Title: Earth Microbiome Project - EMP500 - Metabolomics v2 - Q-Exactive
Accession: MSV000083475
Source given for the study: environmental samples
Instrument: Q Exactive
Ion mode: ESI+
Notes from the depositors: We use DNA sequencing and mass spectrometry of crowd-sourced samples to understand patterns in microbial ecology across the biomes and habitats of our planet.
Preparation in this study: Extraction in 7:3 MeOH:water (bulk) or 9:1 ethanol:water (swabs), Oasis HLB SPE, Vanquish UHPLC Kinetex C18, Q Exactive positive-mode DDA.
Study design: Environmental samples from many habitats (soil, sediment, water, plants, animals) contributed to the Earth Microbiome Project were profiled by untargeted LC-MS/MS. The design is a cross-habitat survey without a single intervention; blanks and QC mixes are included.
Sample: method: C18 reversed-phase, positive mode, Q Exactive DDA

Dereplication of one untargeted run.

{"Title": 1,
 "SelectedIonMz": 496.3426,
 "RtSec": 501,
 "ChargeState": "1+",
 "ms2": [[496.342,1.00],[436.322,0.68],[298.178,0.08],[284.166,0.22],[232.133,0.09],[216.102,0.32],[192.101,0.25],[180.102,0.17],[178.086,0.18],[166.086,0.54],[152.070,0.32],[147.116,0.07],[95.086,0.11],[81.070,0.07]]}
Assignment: Composition C31H46NO4+; not identified further.
Peak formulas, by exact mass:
- 496.342 C31H46NO4+ precursor
- 436.322 C29H42NO2+ loss of C2H4O2
- 232.133 C14H18NO2+
- 216.102 C13H14NO2+
- 192.101 C11H14NO2+
- 180.102 C10H14NO2+
- 178.086 C10H12NO2+
- 166.086 C9H12NO2+
- 152.070 C8H10NO2+
- 147.116 C11H15+
- 95.086 C7H11+
- 81.070 C6H9+

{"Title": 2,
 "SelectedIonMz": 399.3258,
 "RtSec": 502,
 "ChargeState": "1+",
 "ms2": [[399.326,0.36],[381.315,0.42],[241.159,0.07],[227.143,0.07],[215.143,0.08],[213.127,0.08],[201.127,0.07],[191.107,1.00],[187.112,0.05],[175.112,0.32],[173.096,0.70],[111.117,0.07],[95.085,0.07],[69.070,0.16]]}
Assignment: Ion C27H43O2+, likely [M+H]+ of C27H42O2; structure open. Likely class: Steroids and steroid derivatives.
Chance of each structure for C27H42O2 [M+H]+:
- CC(C)CCCC(C)C1CCC2C3=C(CCC21C)C1(C)CCC(O)CC1=CC3=O (44%)
- CC1=C(C=CC2=CCCC3(C)C2CCC3C(C)CCCC(C)C)CC(O)CC1=O (6%)
- none of these (50%)
Peak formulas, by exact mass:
- 399.326 C27H43O2+ precursor
- 381.315 C27H41O+ loss of H2O
- 241.159 C17H21O+
- 227.143 C16H19O+
- 215.143 C15H19O+
- 213.127 C15H17O+
- 201.127 C14H17O+
- 191.107 C12H15O2+
- 187.112 C13H15O+
- 175.112 C12H15O+
- 173.096 C12H13O+
- 111.117 C8H15+
- 95.085 C7H11+
- 69.070 C5H9+

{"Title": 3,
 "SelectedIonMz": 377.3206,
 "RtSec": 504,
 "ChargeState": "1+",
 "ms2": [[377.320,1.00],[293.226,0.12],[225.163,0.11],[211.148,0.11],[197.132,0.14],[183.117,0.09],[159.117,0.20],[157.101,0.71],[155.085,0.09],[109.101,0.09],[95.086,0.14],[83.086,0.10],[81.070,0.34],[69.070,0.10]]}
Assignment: Composition C28H41+; not identified further. Likely class: Steroids and steroid derivatives.
Peak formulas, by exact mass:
- 377.320 C28H41+ precursor
- 293.226 C22H29+ loss of C6H12
- 225.163 C17H21+
- 211.148 C16H19+
- 197.132 C15H17+
- 183.117 C14H15+
- 159.117 C12H15+
- 157.101 C12H13+
- 155.085 C12H11+
- 109.101 C8H13+
- 95.086 C7H11+
- 83.086 C6H11+
- 81.070 C6H9+
- 69.070 C5H9+

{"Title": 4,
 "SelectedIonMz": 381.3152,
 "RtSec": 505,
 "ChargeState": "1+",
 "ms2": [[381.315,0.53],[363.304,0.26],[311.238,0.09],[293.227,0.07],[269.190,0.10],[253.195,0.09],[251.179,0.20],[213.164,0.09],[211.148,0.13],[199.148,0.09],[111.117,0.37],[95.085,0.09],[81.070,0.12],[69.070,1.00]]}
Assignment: Composition C27H41O+; not identified further.
Peak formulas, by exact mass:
- 381.315 C27H41O+ precursor
- 363.304 C27H39+ loss of H2O
- 311.238 C22H31O+ loss of C5H10
- 293.227 C22H29+ loss of C5H12O
- 269.190 C19H25O+
- 253.195 C19H25+
- 251.179 C19H23+
- 213.164 C16H21+
- 211.148 C16H19+
- 199.148 C15H19+
- 111.117 C8H15+
- 95.085 C7H11+
- 81.070 C6H9+
- 69.070 C5H9+

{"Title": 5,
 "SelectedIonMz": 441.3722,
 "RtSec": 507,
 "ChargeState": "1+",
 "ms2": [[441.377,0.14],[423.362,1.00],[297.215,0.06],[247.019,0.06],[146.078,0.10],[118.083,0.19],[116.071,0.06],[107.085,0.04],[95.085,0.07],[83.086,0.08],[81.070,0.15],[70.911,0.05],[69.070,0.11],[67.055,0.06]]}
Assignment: Ion formula probably C30H49O2+.
Peak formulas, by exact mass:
- 441.377 C30H49O2+ precursor
- 423.362 C30H47O+ loss of H2O
- 107.085 C8H11+
- 95.085 C7H11+
- 83.086 C6H11+
- 81.070 C6H9+
- 69.070 C5H9+
- 67.055 C5H7+

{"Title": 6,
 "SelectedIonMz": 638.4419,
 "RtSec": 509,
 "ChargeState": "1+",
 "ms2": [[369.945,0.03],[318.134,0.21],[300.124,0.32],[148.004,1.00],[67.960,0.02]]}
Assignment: No annotation.

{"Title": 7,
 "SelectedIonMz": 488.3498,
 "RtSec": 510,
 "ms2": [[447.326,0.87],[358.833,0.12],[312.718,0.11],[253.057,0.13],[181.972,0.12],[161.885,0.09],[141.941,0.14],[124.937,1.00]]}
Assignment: Unassigned.

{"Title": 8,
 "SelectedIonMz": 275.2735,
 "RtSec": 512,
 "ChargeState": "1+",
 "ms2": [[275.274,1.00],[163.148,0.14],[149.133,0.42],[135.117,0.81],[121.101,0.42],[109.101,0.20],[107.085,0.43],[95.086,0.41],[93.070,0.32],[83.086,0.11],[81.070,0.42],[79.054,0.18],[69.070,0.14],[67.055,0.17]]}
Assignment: Composition C20H35+; not identified further.
Peak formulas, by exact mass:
- 275.274 C20H35+ precursor
- 163.148 C12H19+
- 149.133 C11H17+
- 135.117 C10H15+
- 109.101 C8H13+
- 107.085 C8H11+
- 95.086 C7H11+
- 93.070 C7H9+
- 83.086 C6H11+
- 81.070 C6H9+
- 79.054 C6H7+
- 69.070 C5H9+
- 67.055 C5H7+

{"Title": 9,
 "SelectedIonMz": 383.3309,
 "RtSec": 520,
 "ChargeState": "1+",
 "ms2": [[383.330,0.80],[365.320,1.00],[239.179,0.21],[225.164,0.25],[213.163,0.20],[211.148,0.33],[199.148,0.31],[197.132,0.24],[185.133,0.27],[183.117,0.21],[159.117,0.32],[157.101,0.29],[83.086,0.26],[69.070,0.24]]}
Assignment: Composition C27H43O+; not identified further. Likely class: Steroids and steroid derivatives.
Peak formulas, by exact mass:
- 383.330 C27H43O+ precursor
- 365.320 C27H41+ loss of H2O
- 239.179 C18H23+
- 225.164 C17H21+
- 213.163 C16H21+
- 211.148 C16H19+
- 199.148 C15H19+
- 197.132 C15H17+
- 185.133 C14H17+
- 183.117 C14H15+
- 159.117 C12H15+
- 157.101 C12H13+
- 83.086 C6H11+
- 69.070 C5H9+

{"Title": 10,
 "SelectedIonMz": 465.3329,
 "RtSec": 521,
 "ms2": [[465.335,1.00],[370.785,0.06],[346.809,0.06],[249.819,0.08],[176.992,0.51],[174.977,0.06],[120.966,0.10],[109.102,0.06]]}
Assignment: Unknown.

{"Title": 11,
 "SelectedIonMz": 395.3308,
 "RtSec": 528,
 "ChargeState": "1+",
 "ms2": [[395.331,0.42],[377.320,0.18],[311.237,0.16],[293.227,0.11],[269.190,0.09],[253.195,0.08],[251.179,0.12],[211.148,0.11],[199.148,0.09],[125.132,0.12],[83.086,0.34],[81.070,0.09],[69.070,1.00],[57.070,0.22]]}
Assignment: Ion C28H43O+, likely [M+H]+ of C28H42O; structure open. Likely class: Steroids and steroid derivatives.
Chance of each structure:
- CC(C)C(C)C=CC(C)C1CC=C2C3=C(CCC21C)C1(C)CCC(O)CC1=CC3 as [M+H]+ (18%)
- Cerevisterol, CC(C)C(C)C=CC(C)C1CCC2C3=CC(O)C4(O)CC(O)CCC4(C)C3CCC21C as [M+H-2H2O]+ (14%)
- none of these (68%)
Peak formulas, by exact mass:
- 395.331 C28H43O+ precursor
- 377.320 C28H41+ loss of H2O
- 311.237 C22H31O+ loss of C6H12
- 293.227 C22H29+
- 269.190 C19H25O+
- 253.195 C19H25+
- 251.179 C19H23+
- 211.148 C16H19+
- 199.148 C15H19+
- 125.132 C9H17+
- 83.086 C6H11+
- 81.070 C6H9+
- 69.070 C5H9+
- 57.070 C4H9+

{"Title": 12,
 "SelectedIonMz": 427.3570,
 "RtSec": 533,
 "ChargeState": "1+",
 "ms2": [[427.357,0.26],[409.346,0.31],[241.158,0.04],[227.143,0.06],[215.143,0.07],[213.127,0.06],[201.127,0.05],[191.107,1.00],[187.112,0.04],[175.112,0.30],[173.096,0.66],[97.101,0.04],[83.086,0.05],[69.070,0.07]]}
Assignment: Ion C29H47O2+, likely [M+H]+ of C29H46O2; structure open.
Chance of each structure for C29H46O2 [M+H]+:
- CCC(CCC(C)C1CCC2C3=C(CCC21C)C1(C)CCC(O)CC1=CC3=O)C(C)C (31%)
- none of these (69%)
Peak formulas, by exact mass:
- 427.357 C29H47O2+ precursor
- 409.346 C29H45O+ loss of H2O
- 241.158 C17H21O+
- 227.143 C16H19O+
- 215.143 C15H19O+
- 213.127 C15H17O+
- 201.127 C14H17O+
- 191.107 C12H15O2+
- 187.112 C13H15O+
- 175.112 C12H15O+
- 173.096 C12H13O+
- 97.101 C7H13+
- 83.086 C6H11+
- 69.070 C5H9+

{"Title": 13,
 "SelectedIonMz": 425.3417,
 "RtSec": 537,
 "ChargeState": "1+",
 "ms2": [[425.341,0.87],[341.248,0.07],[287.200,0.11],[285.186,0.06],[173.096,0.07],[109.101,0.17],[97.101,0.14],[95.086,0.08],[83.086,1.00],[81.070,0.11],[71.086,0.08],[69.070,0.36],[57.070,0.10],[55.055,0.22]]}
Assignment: Ion C29H45O2+, likely [M+H]+ of C29H44O2; structure open. Likely class: Steroids and steroid derivatives.
Chance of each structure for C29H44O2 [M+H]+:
- CCC(C=CC(C)C1CCC2C3=C(CCC21C)C1(C)CCC(O)CC1=CC3=O)C(C)C (25%)
- CCC(C=CC(C)C1CCC2C3=CC(=O)C4CC(=O)CCC4(C)C3CCC21C)C(C)C (in silico) (9%)
- none of these (66%)
Peak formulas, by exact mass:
- 425.341 C29H45O2+ precursor
- 341.248 C23H33O2+ loss of C6H12
- 287.200 C19H27O2+
- 285.186 C19H25O2+
- 173.096 C12H13O+
- 109.101 C8H13+
- 97.101 C7H13+
- 95.086 C7H11+
- 83.086 C6H11+
- 81.070 C6H9+
- 71.086 C5H11+
- 69.070 C5H9+
- 57.070 C4H9+
- 55.055 C4H7+

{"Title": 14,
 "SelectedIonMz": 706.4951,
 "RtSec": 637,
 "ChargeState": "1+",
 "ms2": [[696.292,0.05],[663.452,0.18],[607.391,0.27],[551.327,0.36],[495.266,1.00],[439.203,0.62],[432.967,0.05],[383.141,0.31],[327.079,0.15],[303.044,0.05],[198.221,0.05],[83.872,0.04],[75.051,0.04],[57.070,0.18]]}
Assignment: Unassigned.

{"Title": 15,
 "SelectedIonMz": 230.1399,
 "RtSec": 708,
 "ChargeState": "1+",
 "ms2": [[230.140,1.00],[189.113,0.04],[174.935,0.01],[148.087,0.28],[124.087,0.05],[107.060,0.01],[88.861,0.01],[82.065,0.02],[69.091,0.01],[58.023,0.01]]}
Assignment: Composition C12H16N5+; not identified further. Likely class: Diazines.
Peak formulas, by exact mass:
- 230.140 C12H16N5+ precursor
- 189.113 C10H13N4+ loss of C2H3N
- 148.087 C8H10N3+ loss of C4H6N2
- 124.087 C6H10N3+
- 82.065 C5H8N+

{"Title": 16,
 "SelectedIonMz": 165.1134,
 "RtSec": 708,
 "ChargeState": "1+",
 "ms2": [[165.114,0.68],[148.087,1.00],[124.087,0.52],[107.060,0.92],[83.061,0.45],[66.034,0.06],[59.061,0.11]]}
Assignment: Composition C8H13N4+; not identified further.
Peak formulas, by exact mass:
- 165.114 C8H13N4+ precursor
- 148.087 C8H10N3+ loss of NH3
- 124.087 C6H10N3+ loss of C2H3N
- 107.060 C6H7N2+ loss of C2H6N2
- 83.061 C4H7N2+ loss of C4H6N2
- 66.034 C4H4N+ loss of C4H9N3
- 59.061 C2H7N2+
